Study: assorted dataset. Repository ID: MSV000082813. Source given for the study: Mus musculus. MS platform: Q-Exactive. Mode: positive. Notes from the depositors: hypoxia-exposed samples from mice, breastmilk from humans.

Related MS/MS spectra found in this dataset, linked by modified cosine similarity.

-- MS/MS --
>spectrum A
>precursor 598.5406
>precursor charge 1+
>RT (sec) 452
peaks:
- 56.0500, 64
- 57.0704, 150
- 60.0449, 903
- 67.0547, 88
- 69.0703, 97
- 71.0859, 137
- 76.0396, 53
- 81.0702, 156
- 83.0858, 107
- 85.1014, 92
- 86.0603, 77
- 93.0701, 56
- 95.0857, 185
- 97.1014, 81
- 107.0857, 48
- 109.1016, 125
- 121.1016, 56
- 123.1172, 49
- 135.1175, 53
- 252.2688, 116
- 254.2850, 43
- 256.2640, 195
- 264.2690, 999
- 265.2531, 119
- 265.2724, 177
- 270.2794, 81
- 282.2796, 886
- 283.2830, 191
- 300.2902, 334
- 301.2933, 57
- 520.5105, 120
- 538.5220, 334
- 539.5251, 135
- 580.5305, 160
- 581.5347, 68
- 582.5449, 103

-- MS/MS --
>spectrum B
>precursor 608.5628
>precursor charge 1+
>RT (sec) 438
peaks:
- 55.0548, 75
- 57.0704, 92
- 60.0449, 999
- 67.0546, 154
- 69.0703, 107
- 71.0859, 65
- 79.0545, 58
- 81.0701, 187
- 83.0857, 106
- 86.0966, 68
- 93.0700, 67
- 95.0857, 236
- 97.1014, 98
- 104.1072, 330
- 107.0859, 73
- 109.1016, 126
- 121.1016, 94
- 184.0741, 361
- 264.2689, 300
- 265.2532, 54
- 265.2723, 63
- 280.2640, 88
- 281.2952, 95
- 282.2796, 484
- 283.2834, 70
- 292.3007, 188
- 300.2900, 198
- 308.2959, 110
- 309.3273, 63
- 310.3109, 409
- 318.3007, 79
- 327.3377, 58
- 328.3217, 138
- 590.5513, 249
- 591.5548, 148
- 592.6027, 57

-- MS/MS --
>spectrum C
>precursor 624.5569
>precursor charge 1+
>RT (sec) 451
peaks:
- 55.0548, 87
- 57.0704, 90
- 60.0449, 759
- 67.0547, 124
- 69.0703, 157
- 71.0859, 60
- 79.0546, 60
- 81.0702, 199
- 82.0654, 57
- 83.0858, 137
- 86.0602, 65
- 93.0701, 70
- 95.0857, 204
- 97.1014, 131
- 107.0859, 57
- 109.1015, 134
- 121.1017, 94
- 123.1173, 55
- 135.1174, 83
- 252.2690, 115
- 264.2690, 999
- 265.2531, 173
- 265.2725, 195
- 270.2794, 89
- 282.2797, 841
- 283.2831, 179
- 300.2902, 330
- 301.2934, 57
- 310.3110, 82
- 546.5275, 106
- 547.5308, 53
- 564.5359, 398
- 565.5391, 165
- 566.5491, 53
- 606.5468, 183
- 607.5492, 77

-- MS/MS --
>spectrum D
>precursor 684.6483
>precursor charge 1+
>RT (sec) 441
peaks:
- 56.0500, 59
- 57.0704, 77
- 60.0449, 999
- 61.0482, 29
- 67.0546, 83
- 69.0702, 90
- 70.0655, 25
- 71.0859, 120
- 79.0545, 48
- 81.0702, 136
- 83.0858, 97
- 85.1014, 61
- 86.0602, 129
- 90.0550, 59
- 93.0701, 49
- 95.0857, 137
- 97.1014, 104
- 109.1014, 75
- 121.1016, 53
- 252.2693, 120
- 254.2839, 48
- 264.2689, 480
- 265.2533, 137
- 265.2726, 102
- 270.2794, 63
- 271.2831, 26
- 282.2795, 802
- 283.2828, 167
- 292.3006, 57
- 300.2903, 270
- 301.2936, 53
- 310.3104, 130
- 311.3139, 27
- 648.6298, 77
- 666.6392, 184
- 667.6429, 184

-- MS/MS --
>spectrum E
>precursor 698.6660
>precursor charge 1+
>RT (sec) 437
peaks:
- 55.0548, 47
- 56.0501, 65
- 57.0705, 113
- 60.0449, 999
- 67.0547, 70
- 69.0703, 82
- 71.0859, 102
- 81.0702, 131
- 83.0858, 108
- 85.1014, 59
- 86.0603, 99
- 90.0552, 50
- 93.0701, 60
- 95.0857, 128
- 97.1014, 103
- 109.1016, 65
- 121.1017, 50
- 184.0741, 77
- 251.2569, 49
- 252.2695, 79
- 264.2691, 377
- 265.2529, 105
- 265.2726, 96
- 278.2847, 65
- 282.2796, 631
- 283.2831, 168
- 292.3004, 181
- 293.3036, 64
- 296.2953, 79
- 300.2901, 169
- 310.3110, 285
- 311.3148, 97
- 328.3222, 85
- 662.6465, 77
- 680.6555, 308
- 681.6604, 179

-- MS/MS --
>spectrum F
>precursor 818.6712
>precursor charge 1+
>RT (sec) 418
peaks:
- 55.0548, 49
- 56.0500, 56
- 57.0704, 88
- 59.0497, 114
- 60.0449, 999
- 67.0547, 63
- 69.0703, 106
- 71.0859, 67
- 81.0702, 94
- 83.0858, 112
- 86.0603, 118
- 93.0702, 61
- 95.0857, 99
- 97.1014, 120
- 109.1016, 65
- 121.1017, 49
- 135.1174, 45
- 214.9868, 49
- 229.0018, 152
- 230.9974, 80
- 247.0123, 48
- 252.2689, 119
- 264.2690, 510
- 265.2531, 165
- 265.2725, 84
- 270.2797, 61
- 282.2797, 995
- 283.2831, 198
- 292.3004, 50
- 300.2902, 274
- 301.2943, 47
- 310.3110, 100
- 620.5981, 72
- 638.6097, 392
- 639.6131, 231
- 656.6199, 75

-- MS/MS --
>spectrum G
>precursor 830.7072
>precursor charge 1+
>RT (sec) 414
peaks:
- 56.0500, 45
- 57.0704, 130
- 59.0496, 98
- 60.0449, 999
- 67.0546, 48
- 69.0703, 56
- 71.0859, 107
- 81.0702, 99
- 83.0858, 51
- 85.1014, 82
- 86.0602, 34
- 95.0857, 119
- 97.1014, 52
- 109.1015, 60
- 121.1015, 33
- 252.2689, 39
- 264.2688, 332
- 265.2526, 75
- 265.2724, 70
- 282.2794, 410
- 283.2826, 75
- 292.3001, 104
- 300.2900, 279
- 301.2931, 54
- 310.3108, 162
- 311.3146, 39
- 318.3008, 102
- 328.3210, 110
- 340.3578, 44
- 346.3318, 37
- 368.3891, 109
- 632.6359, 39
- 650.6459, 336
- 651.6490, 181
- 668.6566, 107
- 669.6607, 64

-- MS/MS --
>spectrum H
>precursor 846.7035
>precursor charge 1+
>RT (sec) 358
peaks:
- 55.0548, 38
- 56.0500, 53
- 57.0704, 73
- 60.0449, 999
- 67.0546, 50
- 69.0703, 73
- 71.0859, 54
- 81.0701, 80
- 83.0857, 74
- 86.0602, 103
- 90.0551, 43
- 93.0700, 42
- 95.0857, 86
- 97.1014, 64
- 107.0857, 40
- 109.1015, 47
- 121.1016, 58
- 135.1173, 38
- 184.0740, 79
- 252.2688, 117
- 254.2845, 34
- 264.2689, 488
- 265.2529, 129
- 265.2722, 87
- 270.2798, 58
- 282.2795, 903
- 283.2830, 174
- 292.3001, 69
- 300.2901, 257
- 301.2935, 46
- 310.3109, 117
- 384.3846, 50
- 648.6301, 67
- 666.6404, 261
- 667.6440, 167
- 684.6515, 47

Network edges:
H vs D: delta m/z 162.0552, +C6H10O5
E vs D: delta m/z 14.0177, +CH2
D vs A: delta m/z 86.1077, +C6H14
H vs G: delta m/z 15.9963, +O
H vs F: delta m/z 28.0323, +C2H4
E vs B: delta m/z 90.1031, +C5H14O
C vs A: delta m/z 26.0163, +C2H2

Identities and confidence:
D: Ion C42H86NO5+, likely [M+H]+ of C42H85NO5; structure open. Likely class: Sphingolipids.
H: Ion C48H96NO10+, likely [M+H]+ of C48H95NO10; structure open.
E: Ion formula C43H88NO5+; adduct and structure open.
A: Ion C36H72NO5+, likely [M+H]+ of C36H71NO5; structure open.
G: Ion C48H96NO9+, likely [M+H]+ of C48H95NO9; structure open. Confidence 0.93.
F: Ion C46H92NO10+, likely [M+H]+ of C46H91NO10; structure open. Likely class: Sphingolipids. Confidence 0.98.
B: C38H74NO4+ fits the precursor and fragments; [M+H]+ of C38H73NO4. Structure not assigned.
C: Ion C38H74NO5+, likely [M+H]+ of C38H73NO5; structure open. Confidence 0.92.
